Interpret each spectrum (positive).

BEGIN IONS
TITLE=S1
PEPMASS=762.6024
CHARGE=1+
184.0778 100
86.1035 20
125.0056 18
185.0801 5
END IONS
Ion C42H85NO8P+, likely [M+H]+ of C42H84NO8P; structure open. Class: Glycerophospholipids. Eluted at 238 s.

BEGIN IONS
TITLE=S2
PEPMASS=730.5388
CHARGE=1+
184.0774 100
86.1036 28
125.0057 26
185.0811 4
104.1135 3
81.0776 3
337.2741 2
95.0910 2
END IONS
Lipid PC 32:2 (C40H76NO8P, [M+H]+); chains and positions are not fixed. Eluted at 308 s.

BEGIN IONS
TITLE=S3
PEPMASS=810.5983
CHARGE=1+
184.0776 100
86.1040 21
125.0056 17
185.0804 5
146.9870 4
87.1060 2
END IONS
Ion C46H85NO8P+, likely [M+H]+ of C46H84NO8P; structure open. Class: Glycerophospholipids. Eluted at 526 s.

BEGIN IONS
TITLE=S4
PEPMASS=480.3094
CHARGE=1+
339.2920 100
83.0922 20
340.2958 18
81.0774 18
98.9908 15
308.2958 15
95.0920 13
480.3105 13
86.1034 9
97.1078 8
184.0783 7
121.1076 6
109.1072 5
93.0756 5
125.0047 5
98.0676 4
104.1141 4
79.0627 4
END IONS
Composition C23H47NO7P+; not identified further. Class: Glycerophospholipids. Eluted at 182 s.

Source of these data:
Species: Mus musculus
Instrument: impact
Material: ear tissue, lesion-adjacent edge or matched edge
Treatment: Leishmania major infection
Extract: organic (dichloromethane:methanol 3:1)
Time: 8 weeks post-infection
Data set: Leishmania major ear infection Apr 2017
MassIVE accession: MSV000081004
